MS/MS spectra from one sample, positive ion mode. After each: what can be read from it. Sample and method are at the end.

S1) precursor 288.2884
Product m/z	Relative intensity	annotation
43.018	23	C2H3O+
45.034	10	C2H5O+
57.070	21	C4H9+
71.085	4	C5H11+
73.028	5	C3H5O2+
87.044	25	C4H7O2+
88.076	33
99.044	2
102.054	1
106.085	34
106.964	2
153.050	1
229.994	6
252.223	2
288.287	100	C17H38NO2+ precursor
The ion is C17H38NO2+. Likely class: Fatty Acyls. Estimated probability 0.99. Observed at 139.8 min.

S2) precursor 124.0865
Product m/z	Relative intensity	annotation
42.034	65	C2H4N+ loss of C4H6N2
59.061	3
66.034	8	C4H4N+ loss of C2H6N2
79.054	4
80.050	3	C5H6N+ loss of CH4N2
83.060	38	C4H7N2+ loss of C2H3N
84.042	1
107.061	11
122.022	2
124.086	100	C6H10N3+ precursor
The ion is C6H10N3+. Estimated probability 1.00. Observed at 139.9 min.

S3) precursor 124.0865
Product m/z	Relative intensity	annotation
42.034	51	C2H4N+ loss of C4H6N2
43.018	4
58.065	5	C3H8N+ loss of C3H2N2
66.035	6
79.053	2
80.049	1
83.060	56	C4H7N2+ loss of C2H3N
107.061	22	C6H7N2+ loss of NH3
124.087	100	C6H10N3+ precursor
The ion is C6H10N3+. Estimated probability 1.00. Observed at 139.9 min.

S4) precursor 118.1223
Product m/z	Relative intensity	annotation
42.034	3
43.017	6
44.050	100	C2H6N+ loss of C4H10O
45.034	39	C2H5O+ loss of C4H11N
45.054	3
46.065	3	C2H8N+ loss of C4H8O
57.987	2
58.066	68	C3H8N+ loss of C3H8O
59.073	87
70.066	5
72.081	60	C4H10N+ loss of C2H6O
74.097	29	C4H12N+ loss of C2H4O
90.092	8
100.111	30	C6H14N+ loss of H2O
118.123	32	C6H16NO+ precursor
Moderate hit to N,N-Diethylethanolamine, N(CC)(CC)CCO; C6H15NO as [M+H]+. The formula is firmer than the structure. Class: Organic nitrogen compounds / Organonitrogen compounds. Observed at 139.9 min.

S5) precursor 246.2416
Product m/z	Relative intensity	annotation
57.070	35	C4H9+
60.044	8
62.059	2
70.064	16
70.092	1
88.076	28
102.090	3
106.085	27
123.054	1
138.008	8
202.213	5
228.195	7
228.232	30	C14H30NO+ loss of H2O
230.140	3
246.241	100	C14H32NO2+ precursor
The ion is C14H32NO2+. Estimated probability 1.00. Observed at 140.0 min.

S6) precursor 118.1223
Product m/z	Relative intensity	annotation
41.038	5
42.033	3
44.050	100
45.034	49	C2H5O+ loss of C4H11N
46.064	2	C2H8N+ loss of C4H8O
58.066	73	C3H8N+ loss of C3H8O
59.074	82
70.065	13	C4H8N+ loss of C2H8O
72.081	77	C4H10N+ loss of C2H6O
74.097	53	C4H12N+ loss of C2H4O
91.039	7
100.112	54	C6H14N+ loss of H2O
118.122	40	C6H16NO+ precursor
Neutral formula C6H15NO ([M+H]+); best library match N,N-Diethylethanolamine, SMILES CCN(CC)CCO. (Organic nitrogen compounds / Organonitrogen compounds). Observed at 140.0 min.

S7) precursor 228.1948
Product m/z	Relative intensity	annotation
43.054	40	C3H7+
55.054	58	C4H7+
57.070	15	C4H9+
67.056	10
71.084	23	C5H11+
71.103	3
81.070	100	C6H9+
83.070	20
83.085	20	C6H11+
84.088	19
95.086	60	C7H11+
97.066	4
97.100	24	C7H13+
115.083	20
172.164	29
The ion is C13H26NO2+. Estimated probability 0.99. Observed at 140.0 min.

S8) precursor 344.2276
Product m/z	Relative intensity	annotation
45.034	92	C2H5O+
45.044	36
46.049	16
61.029	7
72.045	10
89.060	100	C4H9O2+ from *CCOCCO
115.054	16	C9H7+
121.051	13
133.085	64	C6H13O3+ from *CCOCCOCCO
165.122	7
177.113	27	C8H17O4+ from *CCOCCOCCOCCO
210.180	6
227.215	15
231.207	9
239.151	7
255.199	7
255.305	5
327.202	6	C14H31O8+ loss of NH3
[M+NH4]+ of C14H30O8: heptaethylene glycol, OCCOCCOCCOCCOCCOCCOCCO. Likely class: Organooxygen compounds. Estimated probability 0.94. Observed at 140.1 min.
Structure candidates for C14H30O8 [M+NH4]+, most likely first: heptaethylene glycol, OCCOCCOCCOCCOCCOCCOCCO, p=0.94 | something else, p=0.06

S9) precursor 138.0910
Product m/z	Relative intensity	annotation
42.034	3	C2H4N+ loss of C6H8O
43.017	4	C2H3O+ loss of C6H9N
44.048	2	C2H6N+ loss of C6H6O
67.055	6	C5H7+ loss of C3H5NO
68.050	2	C4H6N+ loss of C4H6O
79.055	4	C6H7+ loss of C2H5NO
93.068	3
94.064	5	C6H8N+ loss of C2H4O
95.073	17
96.081	3	C6H10N+ loss of C2H2O
105.058	2
108.045	2	C6H6NO+ loss of C2H6
110.095	2
120.082	7
121.089	44	C8H11N+•
122.057	3
136.077	3
138.091	100	C8H12NO+ precursor
C8H12NO+; most likely C8H11NO as [M+H]+. No structure assigned. Estimated probability 0.86. Observed at 140.1 min.

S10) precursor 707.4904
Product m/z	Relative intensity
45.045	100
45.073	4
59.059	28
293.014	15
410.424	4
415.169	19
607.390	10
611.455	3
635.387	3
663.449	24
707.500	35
No annotation. Observed at 140.1 min.

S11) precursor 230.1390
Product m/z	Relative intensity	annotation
42.035	8	C2H4N+
57.069	2	C4H9+
66.033	1
82.064	19	C5H8N+
83.086	4	C6H11+
107.059	12	C6H7N2+
124.087	34	C6H10N3+
124.128	1
148.085	7
149.081	4	C7H9N4+ loss of C5H7N
172.086	7	C10H10N3+ loss of C2H6N2
189.113	7	C10H13N4+ loss of C2H3N
230.138	100	C12H16N5+ precursor
The ion is C12H16N5+. Likely class: Diazines. Estimated probability 0.94. Observed at 140.2 min.

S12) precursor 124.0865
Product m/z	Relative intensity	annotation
42.035	74	C2H4N+ loss of C4H6N2
59.062	3
66.034	8	C4H4N+ loss of C2H6N2
78.033	3
79.055	6
83.061	78	C4H7N2+ loss of C2H3N
107.060	6	C6H7N2+ loss of NH3
124.087	100	C6H10N3+ precursor
The ion is C6H10N3+. Estimated probability 1.00. Observed at 140.4 min.

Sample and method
Organism: Homo sapiens
MS platform: 6545 Q-TOF LC/MS
Dataset: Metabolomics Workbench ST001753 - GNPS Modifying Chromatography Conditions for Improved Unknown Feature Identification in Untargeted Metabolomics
